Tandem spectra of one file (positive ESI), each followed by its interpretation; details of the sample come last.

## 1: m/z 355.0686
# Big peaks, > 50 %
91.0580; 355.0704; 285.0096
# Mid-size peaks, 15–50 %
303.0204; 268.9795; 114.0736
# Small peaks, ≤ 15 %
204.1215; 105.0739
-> Unassigned. It comes off at 742 s.

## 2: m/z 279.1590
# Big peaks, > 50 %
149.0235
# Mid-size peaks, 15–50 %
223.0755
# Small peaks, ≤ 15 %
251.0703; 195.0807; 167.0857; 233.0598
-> Likely formula C16H22O4 ([M+H]+, ion C16H23O4+). It comes off at 795 s.
Candidates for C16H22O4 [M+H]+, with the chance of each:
- Diisobutyl phthalate, CC(C)COC(=O)c1ccccc1C(=O)OCC(C)C 0.30
- Dibutyl phthalate, CCCCOC(=O)c1ccccc1C(=O)OCCCC 0.05
- MEHP, CCCCC(CC)COC(=O)c1ccccc1C(=O)O 0.05
- Octyl hydrogen phthalate, CCCCCCCCOC(=O)c1ccccc1C(=O)O 0.03
- none of these 0.57
Assigned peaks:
- 149.0235 C8H5O3+ loss of C8H18O
- 167.0857 C13H11+ loss of C3H12O4
- 195.0807 C14H11O+ loss of C2H12O3

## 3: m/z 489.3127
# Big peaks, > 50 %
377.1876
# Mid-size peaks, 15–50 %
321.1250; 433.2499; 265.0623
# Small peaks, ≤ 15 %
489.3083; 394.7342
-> Likely formula C29H45O4P ([M+H]+, ion C29H46O4P+). It comes off at 717 s.
Candidates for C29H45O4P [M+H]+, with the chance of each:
- bis(2,4-ditert-butylphenyl) methyl phosphate, COP(=O)(Oc1ccc(C(C)(C)C)cc1C(C)(C)C)Oc1ccc(C(C)(C)C)cc1C(C)(C)C 0.30
- Cc1cc(C(C)(C)C)c(OP(=O)(O)Oc2ccc(C(C)(C)C)cc2C(C)(C)C)c(C(C)(C)C)c1 (in silico) 0.08
- none of these 0.62
Assigned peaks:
- 265.0623 C13H14O4P+
- 321.1250 C17H22O4P+ loss of C12H24
- 377.1876 C21H30O4P+ loss of C8H16
- 433.2499 C25H38O4P+ loss of C4H8
- 489.3083 C29H46O4P+ precursor

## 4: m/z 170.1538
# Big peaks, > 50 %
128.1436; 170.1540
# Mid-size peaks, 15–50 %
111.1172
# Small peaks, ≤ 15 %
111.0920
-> Likely formula C10H19NO ([M+H]+, ion C10H20NO+). It comes off at 785 s.
Assigned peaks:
- 111.1172 C8H15+ loss of C2H5NO
- 128.1436 C8H18N+ loss of C2H2O
- 170.1540 C10H20NO+ precursor

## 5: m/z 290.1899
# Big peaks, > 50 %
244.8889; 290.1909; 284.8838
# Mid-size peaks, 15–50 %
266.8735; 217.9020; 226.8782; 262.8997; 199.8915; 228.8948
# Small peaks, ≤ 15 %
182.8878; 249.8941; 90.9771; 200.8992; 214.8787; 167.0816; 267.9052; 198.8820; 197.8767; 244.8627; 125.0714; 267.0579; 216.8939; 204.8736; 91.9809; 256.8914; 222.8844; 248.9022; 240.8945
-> Unassigned. It comes off at 786 s.

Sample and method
Source given for the study: environmental samples
Mass spectrometer: Q Exactive
Study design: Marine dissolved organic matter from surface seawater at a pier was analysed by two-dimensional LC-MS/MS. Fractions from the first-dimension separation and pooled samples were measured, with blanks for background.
Setting: surface seawater, pier
Material: seawater dissolved organic matter
Method: acidic mobile phase
Data set: 2D-DOM I
